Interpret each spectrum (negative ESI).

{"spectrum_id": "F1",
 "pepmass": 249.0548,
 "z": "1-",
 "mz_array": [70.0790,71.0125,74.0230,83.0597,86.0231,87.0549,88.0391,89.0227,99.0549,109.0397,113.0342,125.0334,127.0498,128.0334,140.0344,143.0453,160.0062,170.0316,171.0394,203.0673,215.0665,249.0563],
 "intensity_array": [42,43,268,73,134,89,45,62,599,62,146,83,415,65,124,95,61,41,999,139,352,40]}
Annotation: Ion C8H13N2O5S-, likely [M-H]- of C8H14N2O5S; structure open. Class: Carboxylic acids and derivatives. Estimated probability 0.97. Observed at 3.0 min. Collision energy 30.
Annotated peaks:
  71.0125 = C3H3O2-
  86.0231 = C3H4NO2-
  87.0549 = C3H7N2O-
  88.0391 = C3H6NO2-
  89.0227 = C3H5O3-
  99.0549 = C4H7N2O-
  109.0397 = C5H5N2O-
  113.0342 = C4H5N2O2-
  127.0498 = C5H7N2O2-
  128.0334 = C5H6NO3-
  140.0344 = C6H6NO3-
  143.0453 = C5H7N2O3-
  160.0062 = C5H6NO3S- (loss of C3H7NO2)
  171.0394 = C6H7N2O4- (loss of C2H6OS)
  215.0665 = C8H11N2O5- (loss of H2S)
Chance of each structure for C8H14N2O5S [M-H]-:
  17% CC(O)C(=O)NC(CS)C(=O)NCC(=O)O (in silico)
  83% other

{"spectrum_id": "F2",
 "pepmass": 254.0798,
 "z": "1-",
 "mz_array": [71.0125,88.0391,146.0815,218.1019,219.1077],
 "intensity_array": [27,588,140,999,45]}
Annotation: pantothenic acid, CC(C)(CO)C(O)C(=O)NCCC(=O)O; C9H17NO5, [M+Cl]-. No standard was run. Estimated probability 0.97. Observed at 4.5 min. Collision energy 30.
Annotated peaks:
  88.0391 = C3H6NO2-
  146.0815 = C6H12NO3-
  218.1019 = C9H16NO5- (loss of HCl)
Chance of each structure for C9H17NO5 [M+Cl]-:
  97% pantothenic acid, CC(C)(CO)C(O)C(=O)NCCC(=O)O
  3% other

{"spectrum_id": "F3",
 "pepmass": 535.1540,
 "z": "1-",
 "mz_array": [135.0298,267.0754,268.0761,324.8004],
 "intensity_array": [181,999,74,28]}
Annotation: Composition C20H23N8O10-; not identified further. Class: Purine nucleosides. Estimated probability 0.99. Observed at 2.9 min. Collision energy 30.
Annotated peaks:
  267.0754 = C15H11N2O3-

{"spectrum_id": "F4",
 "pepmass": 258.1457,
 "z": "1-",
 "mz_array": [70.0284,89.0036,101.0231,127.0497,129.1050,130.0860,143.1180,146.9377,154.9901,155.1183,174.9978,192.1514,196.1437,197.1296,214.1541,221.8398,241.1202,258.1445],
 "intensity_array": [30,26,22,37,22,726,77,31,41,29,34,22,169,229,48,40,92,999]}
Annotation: Ion C11H20N3O4-, likely [M-H]- of C11H21N3O4; structure open. Estimated probability 0.99. Observed at 4.2 min. Collision energy 30.
Annotated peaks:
  70.0284 = C3H4NO-
  127.0497 = C5H7N2O2-
  130.0860 = C6H12NO2-
  143.1180 = C7H15N2O-
  155.1183 = C8H15N2O-
  196.1437 = C10H18N3O- (loss of CH2O3)
  214.1541 = C10H20N3O2- (loss of CO2)
  258.1445 = C11H20N3O4- (precursor)

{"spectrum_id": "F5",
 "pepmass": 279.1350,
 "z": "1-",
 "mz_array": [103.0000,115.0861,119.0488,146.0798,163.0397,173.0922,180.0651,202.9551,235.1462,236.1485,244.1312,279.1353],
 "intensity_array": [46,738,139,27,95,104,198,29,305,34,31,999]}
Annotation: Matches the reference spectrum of Val-Tyr. Formula C14H20N2O4, ion [M-H]-, structure CC(C)C(N)C(=O)NC(Cc1ccc(O)cc1)C(=O)O. A positional isomer or stereoisomer could give the same spectrum. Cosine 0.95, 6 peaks. Observed at 4.1 min. Collision energy 30.
Annotated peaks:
  115.0861 = C5H11N2O-
  119.0488 = C8H7O-
  163.0397 = C9H7O3-
  173.0922 = C7H13N2O3-
  180.0651 = C9H10NO3- (loss of C5H9NO)
  279.1353 = C14H19N2O4- (precursor)

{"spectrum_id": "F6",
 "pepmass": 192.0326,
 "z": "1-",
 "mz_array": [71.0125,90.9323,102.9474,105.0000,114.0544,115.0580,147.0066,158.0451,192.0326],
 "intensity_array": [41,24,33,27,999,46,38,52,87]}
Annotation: Ion C6H10NO4S-, likely [M-H]- of C6H11NO4S; structure open. Estimated probability 1.00. Observed at 3.0 min. Collision energy 30.
Annotated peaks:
  71.0125 = C3H3O2-
  114.0544 = C5H8NO2- (loss of CH2O2S)
  158.0451 = C6H8NO4- (loss of H2S)
  192.0326 = C6H10NO4S- (precursor)
Chance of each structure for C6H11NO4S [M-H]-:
  9% 2-(1-carboxyethylamino)-3-sulfanylpropanoic acid, CC(NC(CS)C(=O)O)C(=O)O
  5% 2-(2-sulfanylethylamino)butanedioic acid, O=C(O)CC(NCCS)C(=O)O
  86% other

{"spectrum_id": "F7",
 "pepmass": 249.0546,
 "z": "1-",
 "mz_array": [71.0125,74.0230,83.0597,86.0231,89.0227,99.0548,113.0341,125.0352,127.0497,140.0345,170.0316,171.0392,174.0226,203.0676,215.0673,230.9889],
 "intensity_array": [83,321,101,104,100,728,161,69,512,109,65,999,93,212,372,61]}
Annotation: Ion C8H13N2O5S-, likely [M-H]- of C8H14N2O5S; structure open. Estimated probability 0.98. Observed at 3.5 min. Collision energy 30.
Annotated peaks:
  71.0125 = C3H3O2-
  86.0231 = C3H4NO2-
  89.0227 = C3H5O3-
  99.0548 = C4H7N2O-
  113.0341 = C4H5N2O2-
  125.0352 = C5H5N2O2-
  127.0497 = C5H7N2O2-
  140.0345 = C6H6NO3-
  171.0392 = C6H7N2O4- (loss of C2H6OS)
  174.0226 = C6H8NO3S- (loss of C2H5NO2)
Chance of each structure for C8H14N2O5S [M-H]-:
  17% CC(O)C(=O)NC(CS)C(=O)NCC(=O)O (in silico)
  83% other

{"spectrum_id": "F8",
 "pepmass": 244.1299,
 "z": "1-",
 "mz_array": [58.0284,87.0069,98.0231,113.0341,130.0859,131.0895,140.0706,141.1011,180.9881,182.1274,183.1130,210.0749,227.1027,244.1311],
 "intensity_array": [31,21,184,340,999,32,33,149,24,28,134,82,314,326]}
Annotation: Composition C10H18N3O4-; not identified further. Class: Carboxylic acids and derivatives. Estimated probability 1.00. Observed at 4.1 min. Collision energy 30.
Annotated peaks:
  98.0231 = C4H4NO2-
  113.0341 = C4H5N2O2-
  130.0859 = C6H12NO2-
  183.1130 = C9H15N2O2- (loss of CH3NO2)
  227.1027 = C10H15N2O4- (loss of NH3)
  244.1311 = C10H18N3O4- (precursor)

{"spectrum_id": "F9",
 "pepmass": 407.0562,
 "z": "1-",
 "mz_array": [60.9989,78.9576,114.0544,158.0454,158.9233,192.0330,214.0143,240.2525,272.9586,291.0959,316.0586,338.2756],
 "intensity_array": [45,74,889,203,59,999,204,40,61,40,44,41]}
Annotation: Composition C12H20N2NaO8S2-; not identified further. Another ion of the same compound would help confirm this. Estimated probability 0.97. Observed at 3.1 min. Collision energy 30.
Annotated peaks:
  114.0544 = C5H8NO2-
  158.0454 = C6H8NO4-
  192.0330 = C6H10NO4S-
  214.0143 = C6H9NNaO4S-

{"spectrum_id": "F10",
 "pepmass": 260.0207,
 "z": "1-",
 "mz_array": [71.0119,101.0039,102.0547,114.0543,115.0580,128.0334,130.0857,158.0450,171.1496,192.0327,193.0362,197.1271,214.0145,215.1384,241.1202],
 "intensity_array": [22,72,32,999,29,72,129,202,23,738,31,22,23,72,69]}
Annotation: Ion C7H11NNaO6S-, likely [M-H+HCOONa]- of C6H11NO4S; structure open. Another ion of the same compound would help confirm this. Estimated probability 0.93. Observed at 3.0 min. Collision energy 30.
Annotated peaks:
  101.0039 = C2H6NaOS-
  114.0543 = C5H8NO2-
  128.0334 = C5H6NO3-
  158.0450 = C6H8NO4-
  192.0327 = C6H10NO4S- (loss of CHNaO2)

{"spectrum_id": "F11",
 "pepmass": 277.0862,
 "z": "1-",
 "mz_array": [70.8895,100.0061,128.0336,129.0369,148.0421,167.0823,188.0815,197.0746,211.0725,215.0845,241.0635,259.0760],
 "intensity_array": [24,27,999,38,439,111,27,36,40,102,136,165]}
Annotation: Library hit: gamma-Glutamylmethionine; C10H18N2O5S; [M-H]-; CSCCC(NC(=O)CCC(N)C(=O)O)C(=O)O. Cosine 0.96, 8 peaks. Observed at 3.7 min. Collision energy 30.
Annotated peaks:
  128.0336 = C5H6NO3-
  148.0421 = C5H10NO2S-
  197.0746 = C9H13N2OS- (loss of CH4O4)
  215.0845 = C9H15N2O2S- (loss of CH2O3)
  241.0635 = C10H13N2O3S- (loss of 2 H2O)

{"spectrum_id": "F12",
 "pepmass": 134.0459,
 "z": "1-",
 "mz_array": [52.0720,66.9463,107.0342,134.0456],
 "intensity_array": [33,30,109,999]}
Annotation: Composition C4H8NO4-; not identified further. Estimated probability 0.91. Observed at 3.3 min. Collision energy 30.
Annotated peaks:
  107.0342 = C3H7O4- (loss of HCN)
  134.0456 = C4H8NO4- (precursor)
Chance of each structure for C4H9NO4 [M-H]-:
  6% 4-Hydroxy-threonine, NC(C(=O)O)C(O)CO
  3% 1,3-dihydroxypropan-2-yl carbamate, NC(=O)OC(CO)CO
  3% pyrrolidine-2,3,4,5-tetrol, OC1NC(O)C(O)C1O
  88% other

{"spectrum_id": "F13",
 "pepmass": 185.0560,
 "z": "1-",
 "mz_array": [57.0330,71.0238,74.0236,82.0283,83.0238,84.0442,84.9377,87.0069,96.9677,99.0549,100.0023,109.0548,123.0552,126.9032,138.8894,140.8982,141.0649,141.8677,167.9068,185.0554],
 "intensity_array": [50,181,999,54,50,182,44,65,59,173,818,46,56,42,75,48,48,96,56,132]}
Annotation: Composition C7H9N2O4-; not identified further. Possibly formed in the source. Estimated probability 0.97. Observed at 3.6 min. Collision energy 30.
Annotated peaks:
  71.0238 = C2H3N2O-
  74.0236 = C2H4NO2-
  82.0283 = C4H4NO-
  83.0238 = C3H3N2O-
  84.0442 = C4H6NO-
  99.0549 = C4H7N2O- (loss of C3H2O3)
  100.0023 = C3H2NO3- (loss of C4H7NO)
  123.0552 = C6H7N2O- (loss of CH2O3)
  141.0649 = C6H9N2O2- (loss of CO2)
  185.0554 = C7H9N2O4- (precursor)

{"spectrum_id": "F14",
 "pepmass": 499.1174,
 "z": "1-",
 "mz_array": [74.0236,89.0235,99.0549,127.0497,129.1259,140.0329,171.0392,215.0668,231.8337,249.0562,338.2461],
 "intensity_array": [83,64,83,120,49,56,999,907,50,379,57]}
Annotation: Composition C16H27N4O10S2-; not identified further. Class: Carboxylic acids and derivatives. Another ion of the same compound would help confirm this. Estimated probability 0.93. Observed at 3.0 min. Collision energy 30.
Annotated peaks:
  74.0236 = C2H4NO2-
  89.0235 = C3H5O3-
  99.0549 = C4H7N2O-
  127.0497 = C5H7N2O2-
  171.0392 = C6H7N2O4-
  215.0668 = C9H15N2S2-

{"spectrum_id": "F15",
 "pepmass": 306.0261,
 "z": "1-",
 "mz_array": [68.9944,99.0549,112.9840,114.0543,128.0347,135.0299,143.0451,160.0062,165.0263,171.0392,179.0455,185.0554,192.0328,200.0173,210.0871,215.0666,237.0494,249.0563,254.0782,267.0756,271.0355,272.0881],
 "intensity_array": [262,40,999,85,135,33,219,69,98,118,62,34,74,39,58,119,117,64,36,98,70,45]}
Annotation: Composition C8H11F3NO6S-; not identified further. Another ion of the same compound would help confirm this. Estimated probability 0.98. Observed at 3.0 min. Collision energy 30.
Annotated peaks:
  68.9944 = CF3-
  112.9840 = C2F3O2-
  114.0543 = C5H8NO2-
  192.0328 = C6H10NO4S-

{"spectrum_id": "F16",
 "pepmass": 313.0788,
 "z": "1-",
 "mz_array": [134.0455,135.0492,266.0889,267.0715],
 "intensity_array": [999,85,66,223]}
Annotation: Composition C11H13N4O7-; not identified further. Another ion of the same compound would help confirm this. Estimated probability 0.98. Observed at 2.9 min. Collision energy 30.
Annotated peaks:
  134.0455 = C4H8NO4-
  267.0715 = C10H11N4O5- (loss of CH2O2)

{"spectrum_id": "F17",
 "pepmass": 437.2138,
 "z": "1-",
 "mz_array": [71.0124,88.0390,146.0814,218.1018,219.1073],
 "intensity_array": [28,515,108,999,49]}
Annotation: Composition C18H33N2O10-; not identified further. Class: Organooxygen compounds. Estimated probability 1.00. Observed at 4.5 min. Collision energy 30.
Annotated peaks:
  88.0390 = C3H6NO2-
  146.0814 = C6H12NO3-
  218.1018 = C9H16NO5-

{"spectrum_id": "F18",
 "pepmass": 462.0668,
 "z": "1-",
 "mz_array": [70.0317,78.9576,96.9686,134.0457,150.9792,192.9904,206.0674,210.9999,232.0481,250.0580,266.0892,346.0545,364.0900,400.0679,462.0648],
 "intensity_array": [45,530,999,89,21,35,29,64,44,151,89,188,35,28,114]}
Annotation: N(6)-(1,2-dicarboxyethyl)-AMP, O=C(O)CC(Nc1ncnc2c1ncn2C1OC(COP(=O)(O)O)C(O)C1O)C(=O)O; C14H18N5O11P, [M-H]-. No standard was run. Estimated probability 0.93. Observed at 3.6 min. Collision energy 30.
Annotated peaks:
  78.9576 = O3P- metaphosphate
  96.9686 = H2O4P- dihydrogen phosphate
  210.9999 = C5H8O7P-
  232.0481 = C7H11N3O4P-
  250.0580 = C7H13N3O5P-
  462.0648 = C14H17N5O11P- (precursor)
Chance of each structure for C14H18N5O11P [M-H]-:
  93% N(6)-(1,2-dicarboxyethyl)-AMP, O=C(O)CC(Nc1ncnc2c1ncn2C1OC(COP(=O)(O)O)C(O)C1O)C(=O)O
  7% other

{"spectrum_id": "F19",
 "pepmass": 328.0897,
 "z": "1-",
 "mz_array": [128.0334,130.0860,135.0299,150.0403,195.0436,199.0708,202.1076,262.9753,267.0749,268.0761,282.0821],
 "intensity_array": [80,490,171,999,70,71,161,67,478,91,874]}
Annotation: Composition C11H14N5O7-; not identified further. Estimated probability 0.94. Observed at 3.0 min. Collision energy 30.
Annotated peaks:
  128.0334 = C5H6NO3-
  135.0299 = C5H3N4O-
  199.0708 = C8H11N2O4-
  282.0821 = C10H12N5O5- (loss of CH2O2)

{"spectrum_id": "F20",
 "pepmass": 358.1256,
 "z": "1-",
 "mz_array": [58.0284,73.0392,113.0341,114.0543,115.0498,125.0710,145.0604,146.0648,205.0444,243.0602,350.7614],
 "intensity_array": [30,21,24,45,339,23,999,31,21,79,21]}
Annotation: Ion C14H20N3O8-, likely [M-H]- of C14H21N3O8; structure open. Estimated probability 0.99. Observed at 3.8 min. Collision energy 30.
Annotated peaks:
  114.0543 = C5H8NO2-
  115.0498 = C4H7N2O2-
  145.0604 = C5H9N2O3-
  243.0602 = C9H11N2O6-
Chance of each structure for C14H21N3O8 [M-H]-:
  23% CC(=O)NC(CO)C(=O)NC(CC(=O)O)C(=O)N1CCCC1C(=O)O (in silico)
  77% other

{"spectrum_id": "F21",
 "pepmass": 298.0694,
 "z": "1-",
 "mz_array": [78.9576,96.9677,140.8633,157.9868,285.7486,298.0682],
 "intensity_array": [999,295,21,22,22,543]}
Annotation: Ion C9H17NO8P-, likely [M-H]- of C9H18NO8P; structure open. Estimated probability 0.93. Observed at 3.0 min. Collision energy 30.
Annotated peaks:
  78.9576 = O3P-
  298.0682 = C9H17NO8P- (precursor)
Chance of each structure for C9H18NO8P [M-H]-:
  41% Phosphopantothenic acid, CC(C)(COP(=O)(O)O)C(O)C(=O)NCCC(=O)O
  6% CC(C)(CO)C(O)C(=O)NCCC(=O)OP(=O)(O)O
  53% other

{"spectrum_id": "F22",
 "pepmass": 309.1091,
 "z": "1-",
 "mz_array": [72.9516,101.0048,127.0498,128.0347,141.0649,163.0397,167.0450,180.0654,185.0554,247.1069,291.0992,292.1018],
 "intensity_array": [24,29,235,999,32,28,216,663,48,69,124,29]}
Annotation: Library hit: Glutamyltyrosine; C14H18N2O6; [M-H]-; NC(CCC(O)=NC(Cc1ccc(O)cc1)C(=O)O)C(=O)O. No standard was run, so an isomer is possible. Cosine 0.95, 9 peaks. Observed at 4.2 min. Collision energy 30.
Annotated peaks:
  127.0498 = C5H7N2O2-
  128.0347 = C5H6NO3-
  141.0649 = C6H9N2O2-
  163.0397 = C9H7O3-
  167.0450 = C7H7N2O3-
  180.0654 = C9H10NO3-
  185.0554 = C7H9N2O4-
  247.1069 = C13H15N2O3- (loss of CH2O3)

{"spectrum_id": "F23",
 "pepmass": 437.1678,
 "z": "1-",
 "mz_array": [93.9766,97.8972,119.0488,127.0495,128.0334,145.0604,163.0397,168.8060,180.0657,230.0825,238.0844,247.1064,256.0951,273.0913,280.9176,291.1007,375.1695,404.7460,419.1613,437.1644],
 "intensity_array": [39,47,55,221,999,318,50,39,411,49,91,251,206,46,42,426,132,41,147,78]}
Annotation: Composition C19H25N4O8-; not identified further. Estimated probability 0.99. Observed at 4.2 min. Collision energy 30.
Annotated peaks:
  119.0488 = C8H7O-
  127.0495 = C5H7N2O2-
  128.0334 = C5H6NO3-
  145.0604 = C5H9N2O3-
  163.0397 = C9H7O3-
  180.0657 = C9H10NO3-
  247.1064 = C13H15N2O3-
  256.0951 = C15H14NO3-
  437.1644 = C19H25N4O8- (precursor)

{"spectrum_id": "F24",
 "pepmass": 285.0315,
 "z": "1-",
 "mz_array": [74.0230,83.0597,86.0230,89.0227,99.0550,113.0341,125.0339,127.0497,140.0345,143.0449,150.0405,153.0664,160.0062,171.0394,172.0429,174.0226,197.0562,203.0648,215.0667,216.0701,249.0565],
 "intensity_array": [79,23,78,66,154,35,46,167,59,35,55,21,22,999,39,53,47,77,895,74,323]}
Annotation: Ion C8H14ClN2O5S-, likely [M+Cl]- of C8H14N2O5S; structure open. Another ion of the same compound would help confirm this. Estimated probability 0.91. Observed at 3.0 min. Collision energy 30.
Annotated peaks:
  89.0227 = C3H5O3-
  99.0550 = C4H7N2O-
  125.0339 = C5H5N2O2-
  127.0497 = C5H7N2O2-
  140.0345 = C6H6NO3-
  150.0405 = C4H8NO5-
  171.0394 = C6H7N2O4-
  174.0226 = C6H8NO3S-
  197.0562 = C7H14ClO4- (loss of CN2OS)
  203.0648 = C7H11N2O5- (loss of CH3ClS)

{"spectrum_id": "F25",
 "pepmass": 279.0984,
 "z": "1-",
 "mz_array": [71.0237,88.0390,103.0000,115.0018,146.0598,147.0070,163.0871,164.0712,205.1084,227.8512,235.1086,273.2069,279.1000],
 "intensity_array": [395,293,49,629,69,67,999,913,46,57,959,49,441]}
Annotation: Composition C13H15N2O5-; not identified further. Class: Carboxylic acids and derivatives. Estimated probability 1.00. Observed at 3.6 min. Collision energy 30.
Annotated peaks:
  71.0237 = C2H3N2O-
  88.0390 = C3H6NO2-
  115.0018 = C4H3O4-
  146.0598 = C9H8NO-
  163.0871 = C9H11N2O-
  164.0712 = C9H10NO2-

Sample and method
Sample origin: Homo sapiens
MS platform: Agilent 6545 QTOF
Strain: MDA-MB-231
Genotype: control (empty vector)
Material: breast cancer cells
Extract: 80% methanol
Sample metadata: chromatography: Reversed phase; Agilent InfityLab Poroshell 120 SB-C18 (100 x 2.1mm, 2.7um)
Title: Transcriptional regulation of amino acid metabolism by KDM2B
